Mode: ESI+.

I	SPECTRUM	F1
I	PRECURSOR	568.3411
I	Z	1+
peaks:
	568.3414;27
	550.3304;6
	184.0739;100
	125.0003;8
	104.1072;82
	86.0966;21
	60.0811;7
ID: LPC 22:6, C30H50NO7P, [M+H]+; lysophosphatidylcholine by its class-specific fragments. Double-bond position and branching are not determined. Elutes at 5.5 min. CE 30.
Annotated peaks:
- 60.0811 C3H10N+
- 86.0966 C5H12N+
- 104.1072 C5H14NO+
- 125.0003 C2H6O4P+
- 184.0739 C5H15NO4P+
- 550.3304 C30H49NO6P+ loss of H2O
- 568.3414 precursor

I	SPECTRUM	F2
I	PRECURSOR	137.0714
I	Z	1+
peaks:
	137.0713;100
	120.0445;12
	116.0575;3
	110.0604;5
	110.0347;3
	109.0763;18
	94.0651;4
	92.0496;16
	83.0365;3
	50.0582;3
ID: Composition C7H9N2O+; not identified further. Estimated probability 1.00. Elutes at 5.5 min. CE 30.
Annotated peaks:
- 92.0496 C6H6N+ loss of CH3NO
- 94.0651 C6H8N+ loss of HNCO
- 109.0763 C6H9N2+ loss of CO
- 110.0604 C6H8NO+ loss of HCN
- 120.0445 C7H6NO+ loss of NH3
- 137.0713 precursor

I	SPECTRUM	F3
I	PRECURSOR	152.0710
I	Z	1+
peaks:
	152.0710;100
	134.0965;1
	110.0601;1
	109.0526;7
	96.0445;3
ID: Composition C8H10NO2+; not identified further. Estimated probability 1.00. Elutes at 5.1 min. CE 30.
Possible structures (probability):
- 1-(3-hydroxypyridin-1-ium-1-yl)propan-2-one, CC(=O)C[n+]1cccc(O)c1 as [M]+, p=0.16
- 1-(2-oxopropyl)pyridin-4-one, CC(=O)Cn1ccc(=O)cc1 as [M+H]+, p=0.08
- Acetaminophen, CC(=O)Nc1ccc(O)cc1 as [M+H]+, p=0.04
- something else, p=0.72
Annotated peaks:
- 96.0445 C5H6NO+ loss of C3H4O
- 109.0526 C6H7NO+•
- 110.0601 C6H8NO+ loss of C2H2O
- 152.0710 precursor

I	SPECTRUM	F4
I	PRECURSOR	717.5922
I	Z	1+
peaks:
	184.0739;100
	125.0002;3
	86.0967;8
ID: sphingomyelin; SM 35:1;O2; C40H81N2O6P; [M+H]+. Elutes at 5.3 min. CE 30.
Annotated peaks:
- 86.0967 C5H12N+
- 184.0739 C5H15NO4P+

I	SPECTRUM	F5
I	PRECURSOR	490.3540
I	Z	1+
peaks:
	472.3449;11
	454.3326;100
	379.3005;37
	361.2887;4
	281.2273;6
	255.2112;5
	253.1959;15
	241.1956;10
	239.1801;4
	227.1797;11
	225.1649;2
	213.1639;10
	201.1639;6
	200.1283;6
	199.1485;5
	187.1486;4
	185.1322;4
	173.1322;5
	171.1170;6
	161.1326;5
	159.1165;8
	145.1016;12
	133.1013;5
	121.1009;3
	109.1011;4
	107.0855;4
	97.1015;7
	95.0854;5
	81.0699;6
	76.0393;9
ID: Level 3: related to the [M+H-H2O]+ ion of glycocholic acid, CC(CCC(=O)NCC(=O)O)C1CCC2C3C(O)CC4CC(O)CCC4(C)C3CC(O)C12C, with +C3H6 (+42.0470 Da). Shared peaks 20, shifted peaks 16. Ion formula C29H48NO5+. The link is tentative. Elutes at 5.2 min. CE 30.
Annotated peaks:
- 76.0393 C2H6NO2+
- 81.0699 C6H9+
- 95.0854 C7H11+
- 107.0855 C8H11+
- 109.1011 C8H13+
- 121.1009 C9H13+
- 133.1013 C10H13+
- 145.1016 C11H13+
- 159.1165 C12H15+
- 161.1326 C12H17+
- 171.1170 C13H15+
- 173.1322 C13H17+
- 185.1322 C14H17+
- 187.1486 C14H19+
- 199.1485 C15H19+
- 200.1283 C10H18NO3+
- 201.1639 C15H21+
- 213.1639 C16H21+
- 225.1649 C17H21+
- 227.1797 C17H23+
- 239.1801 C18H23+
- 241.1956 C18H25+
- 253.1959 C19H25+
- 255.2112 C19H27+
- 281.2273 C21H29+
- 379.3005 C27H39O+
- 454.3326 C29H44NO3+ loss of 2 H2O
- 472.3449 C29H46NO4+ loss of H2O

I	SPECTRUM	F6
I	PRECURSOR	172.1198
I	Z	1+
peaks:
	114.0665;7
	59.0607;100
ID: Composition C6H14N5O+; not identified further. Estimated probability 0.98. Elutes at 5.1 min. CE 30.
Possible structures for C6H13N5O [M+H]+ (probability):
- 2-amino-1-methyl-3,4,5,7,8,9-hexahydro-2H-purin-6-one, CN1C(=O)C2NCNC2NC1N, p=0.06
- 2-(methylamino)-1,2,3,4,5,7,8,9-octahydropurin-6-one, CNC1NC(=O)C2NCNC2N1, p=0.04
- something else, p=0.90
Annotated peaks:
- 59.0607 C2H7N2+
- 114.0665 C4H8N3O+ loss of C2H6N2

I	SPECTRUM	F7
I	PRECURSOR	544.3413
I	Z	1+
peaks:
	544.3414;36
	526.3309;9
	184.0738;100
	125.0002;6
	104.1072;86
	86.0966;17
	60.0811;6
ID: Lipid: LPC 20:4 (C28H50NO7P, [M+H]+). Elutes at 5.6 min. CE 30.
Annotated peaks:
- 60.0811 C3H10N+
- 86.0966 C5H12N+
- 104.1072 C5H14NO+
- 125.0002 C2H6O4P+
- 184.0738 C5H15NO4P+
- 526.3309 C28H49NO6P+ loss of H2O
- 544.3414 precursor

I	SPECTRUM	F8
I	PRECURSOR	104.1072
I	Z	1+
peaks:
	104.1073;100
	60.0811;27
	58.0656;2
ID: Choline, C[N+](C)(C)CCO; C5H14NO, [M]+. No standard was run. Likely class: Organonitrogen compounds. Estimated probability 0.93. Elutes at 5.4 min. CE 30.
Possible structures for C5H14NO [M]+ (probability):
- Choline, C[N+](C)(C)CCO, p=0.93
- something else, p=0.07
Annotated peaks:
- 58.0656 C3H8N+ dimethyliminium
- 60.0811 C3H10N+ protonated trimethylamine
- 104.1073 precursor

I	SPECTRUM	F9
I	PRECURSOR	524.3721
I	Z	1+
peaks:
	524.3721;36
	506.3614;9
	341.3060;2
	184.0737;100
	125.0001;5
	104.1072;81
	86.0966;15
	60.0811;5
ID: Lipid: LPC 18:0 (C26H54NO7P, [M+H]+). Elutes at 5.5 min. CE 30.
Annotated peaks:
- 60.0811 C3H10N+
- 86.0966 C5H12N+
- 104.1072 C5H14NO+
- 125.0001 C2H6O4P+
- 184.0737 C5H15NO4P+
- 506.3614 C26H53NO6P+ loss of H2O
- 524.3721 precursor

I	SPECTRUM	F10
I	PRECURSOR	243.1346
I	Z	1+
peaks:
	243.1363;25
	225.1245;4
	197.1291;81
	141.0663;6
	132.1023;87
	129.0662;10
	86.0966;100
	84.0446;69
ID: Composition C11H19N2O4+; not identified further. Likely class: Carboxylic acids and derivatives. Estimated probability 1.00. Elutes at 5.4 min. CE 30.
Annotated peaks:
- 84.0446 C4H6NO+
- 86.0966 C5H12N+
- 129.0662 C5H9N2O2+
- 132.1023 C6H14NO2+
- 141.0663 C6H9N2O2+
- 197.1291 C10H17N2O2+ loss of CH2O2
- 225.1245 C11H17N2O3+ loss of H2O
- 243.1363 precursor

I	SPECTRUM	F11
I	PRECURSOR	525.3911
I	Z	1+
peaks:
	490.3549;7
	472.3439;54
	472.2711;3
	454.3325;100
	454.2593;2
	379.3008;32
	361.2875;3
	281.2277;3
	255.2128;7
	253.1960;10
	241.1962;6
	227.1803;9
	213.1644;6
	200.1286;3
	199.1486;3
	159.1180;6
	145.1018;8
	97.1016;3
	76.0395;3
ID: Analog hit: trihydroxycholestanoic acid | CC(CCCC(C)C1CCC2C3C(O)CC4CC(O)CCC4(C)C3CC(O)C12C)C(=O)O | [M+NH4]+ | delta +57.0215 | +C2H3NO. (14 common, 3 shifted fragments) Formula C29H49NO6, [M+NH4]+. Treat the relationship as a lead only. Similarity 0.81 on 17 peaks. Elutes at 5.2 min. CE 30.
Annotated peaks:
- 97.1016 C7H13+
- 145.1018 C11H13+
- 159.1180 C12H15+
- 199.1486 C15H19+
- 213.1644 C16H21+
- 227.1803 C17H23+
- 241.1962 C18H25+
- 253.1960 C19H25+
- 379.3008 C27H39O+
- 454.3325 C29H44NO3+ loss of H9NO3
- 472.3439 C29H46NO4+ loss of 2 H2O + NH3
- 490.3549 C29H48NO5+ loss of H2O + NH3

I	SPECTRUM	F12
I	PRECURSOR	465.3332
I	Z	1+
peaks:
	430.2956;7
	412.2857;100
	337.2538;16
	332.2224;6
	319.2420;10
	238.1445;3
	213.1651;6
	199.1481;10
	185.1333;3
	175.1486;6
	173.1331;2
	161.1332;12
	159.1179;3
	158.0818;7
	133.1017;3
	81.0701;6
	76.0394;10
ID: Composition C26H45N2O5+; not identified further. Likely class: Steroids and steroid derivatives. Estimated probability 0.99. Elutes at 5.2 min. CE 30.
Possible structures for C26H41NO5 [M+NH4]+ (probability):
- CC(CCC(=O)NCC(=O)O)C1CCC2C3C(O)C=C4CC(O)CCC4(C)C3CCC12C, p=0.37
- something else, p=0.63
Annotated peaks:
- 76.0394 C2H6NO2+
- 81.0701 C6H9+
- 158.0818 C7H12NO3+
- 161.1332 C12H17+
- 175.1486 C13H19+
- 199.1481 C15H19+
- 213.1651 C16H21+
- 319.2420 C24H31+
- 332.2224 C20H30NO3+
- 337.2538 C24H33O+
- 412.2857 C26H38NO3+ loss of 2 H2O + NH3
- 430.2956 C26H40NO4+ loss of H2O + NH3

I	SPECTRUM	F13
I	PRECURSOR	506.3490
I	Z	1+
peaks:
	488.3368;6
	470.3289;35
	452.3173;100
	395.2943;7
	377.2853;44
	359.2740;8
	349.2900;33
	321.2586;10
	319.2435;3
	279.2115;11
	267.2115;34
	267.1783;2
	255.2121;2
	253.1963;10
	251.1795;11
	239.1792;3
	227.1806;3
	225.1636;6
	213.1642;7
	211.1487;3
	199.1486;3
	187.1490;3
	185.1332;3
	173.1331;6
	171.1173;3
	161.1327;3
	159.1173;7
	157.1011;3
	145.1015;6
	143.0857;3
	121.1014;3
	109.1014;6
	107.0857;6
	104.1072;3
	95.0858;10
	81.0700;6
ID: Likely formula C29H47NO6 ([M+H]+, ion C29H48NO6+). Likely class: Steroids and steroid derivatives. Estimated probability 0.88. Elutes at 5.4 min. CE 30.
Annotated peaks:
- 81.0700 C6H9+
- 95.0858 C7H11+
- 107.0857 C8H11+
- 109.1014 C8H13+
- 145.1015 C11H13+
- 159.1173 C12H15+
- 173.1331 C13H17+
- 213.1642 C16H21+
- 225.1636 C17H21+
- 251.1795 C19H23+
- 253.1963 C19H25+
- 267.2115 C20H27+
- 349.2900 C26H37+
- 359.2740 C27H35+
- 377.2853 C27H37O+
- 395.2943 C27H39O2+
- 452.3173 C29H42NO3+ loss of 3 H2O
- 470.3289 C29H44NO4+ loss of 2 H2O
- 488.3368 C29H46NO5+ loss of H2O

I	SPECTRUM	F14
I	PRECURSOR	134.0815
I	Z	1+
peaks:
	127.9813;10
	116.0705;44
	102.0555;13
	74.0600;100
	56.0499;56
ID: Likely formula C5H11NO3 ([M+H]+, ion C5H12NO3+). Likely class: Carboxylic acids and derivatives. Estimated probability 0.97. Elutes at 5.1 min. CE 30.
Possible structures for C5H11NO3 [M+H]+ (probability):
- methyl (2S)-2-amino-4-hydroxybutanoate, COC(=O)C(N)CCO (in silico), p=0.13
- methyl (2S,3S)-2-amino-3-hydroxybutanoate, COC(=O)C(N)C(C)O, p=0.05
- something else, p=0.82
Annotated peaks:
- 56.0499 C3H6N+ loss of C2H6O3
- 74.0600 C3H8NO+ loss of C2H4O2
- 102.0555 C4H8NO2+ loss of CH4O
- 116.0705 C5H10NO2+ loss of H2O

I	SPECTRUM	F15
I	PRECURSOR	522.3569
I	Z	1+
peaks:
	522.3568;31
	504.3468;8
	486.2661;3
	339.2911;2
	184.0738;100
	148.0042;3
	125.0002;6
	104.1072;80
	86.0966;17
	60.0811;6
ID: Fragments are those of a lysophosphatidylcholine. Mass fits LPC 18:1, C26H52NO7P, as [M+H]+. Elutes at 5.6 min. CE 30.
Annotated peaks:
- 60.0811 C3H10N+
- 86.0966 C5H12N+
- 104.1072 C5H14NO+
- 125.0002 C2H6O4P+
- 184.0738 C5H15NO4P+
- 504.3468 C26H51NO6P+ loss of H2O
- 522.3568 precursor

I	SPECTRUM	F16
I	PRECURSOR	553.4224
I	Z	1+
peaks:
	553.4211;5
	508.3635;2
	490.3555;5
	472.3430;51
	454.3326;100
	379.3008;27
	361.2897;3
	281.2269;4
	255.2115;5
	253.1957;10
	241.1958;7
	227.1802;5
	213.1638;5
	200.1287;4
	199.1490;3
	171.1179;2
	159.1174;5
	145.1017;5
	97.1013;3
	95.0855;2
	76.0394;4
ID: Likely formula C31H53NO6 ([M+NH4]+, ion C31H57N2O6+). Likely class: Steroids and steroid derivatives. Estimated probability 0.96. Elutes at 5.2 min. CE 30.
Annotated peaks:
- 145.1017 C11H13+
- 159.1174 C12H15+
- 213.1638 C16H21+
- 227.1802 C17H23+
- 241.1958 C18H25+
- 253.1957 C19H25+
- 255.2115 C19H27+
- 281.2269 C21H29+
- 454.3326 C29H44NO3+ loss of C2H13NO3
- 472.3430 C29H46NO4+ loss of C2H11NO2
- 490.3555 C29H48NO5+ loss of C2H9NO
- 553.4211 precursor

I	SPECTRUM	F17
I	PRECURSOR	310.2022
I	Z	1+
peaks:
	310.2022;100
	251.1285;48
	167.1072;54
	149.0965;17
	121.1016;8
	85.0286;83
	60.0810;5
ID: Level 3: CAR 10:3 | C17H27NO4 | [M+H]+. Double-bond position and branching are not determined. Elutes at 5.1 min. CE 30.
Annotated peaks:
- 60.0810 C3H10N+
- 85.0286 C4H5O2+
- 121.1016 C9H13+
- 149.0965 C10H13O+
- 167.1072 C10H15O2+
- 251.1285 C14H19O4+ loss of C3H9N
- 310.2022 precursor

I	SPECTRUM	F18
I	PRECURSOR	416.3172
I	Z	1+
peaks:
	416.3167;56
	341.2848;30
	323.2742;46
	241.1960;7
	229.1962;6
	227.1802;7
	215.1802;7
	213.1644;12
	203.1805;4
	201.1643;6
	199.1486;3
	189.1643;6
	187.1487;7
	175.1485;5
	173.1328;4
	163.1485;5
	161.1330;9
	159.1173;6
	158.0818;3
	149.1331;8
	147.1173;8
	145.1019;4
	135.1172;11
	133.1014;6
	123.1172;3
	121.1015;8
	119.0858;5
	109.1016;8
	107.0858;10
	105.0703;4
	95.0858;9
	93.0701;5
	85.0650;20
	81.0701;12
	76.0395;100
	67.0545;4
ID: Composition C26H42NO3+; not identified further. Likely class: Steroids and steroid derivatives. Estimated probability 1.00. Elutes at 5.3 min. CE 30.
Annotated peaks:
- 76.0395 C2H6NO2+
- 81.0701 C6H9+
- 85.0650 C5H9O+
- 93.0701 C7H9+
- 95.0858 C7H11+
- 105.0703 C8H9+
- 107.0858 C8H11+
- 109.1016 C8H13+
- 119.0858 C9H11+
- 121.1015 C9H13+
- 133.1014 C10H13+
- 135.1172 C10H15+
- 145.1019 C11H13+
- 147.1173 C11H15+
- 149.1331 C11H17+
- 159.1173 C12H15+
- 161.1330 C12H17+
- 163.1485 C12H19+
- 173.1328 C13H17+
- 175.1485 C13H19+
- 187.1487 C14H19+
- 189.1643 C14H21+
- 201.1643 C15H21+
- 213.1644 C16H21+
- 215.1802 C16H23+
- 227.1802 C17H23+
- 229.1962 C17H25+
- 241.1960 C18H25+
- 323.2742 C24H35+ loss of C2H7NO3
- 341.2848 C24H37O+ loss of C2H5NO2
- 416.3167 precursor

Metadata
Sample origin: Homo sapiens
Acquired on: Thermo Q Exactive Plus Orbitrap
Time: time point 9
Method: HILIC, positive mode
Material: jejunum lumen supernatant
This injection: factor: Time point 9
Title: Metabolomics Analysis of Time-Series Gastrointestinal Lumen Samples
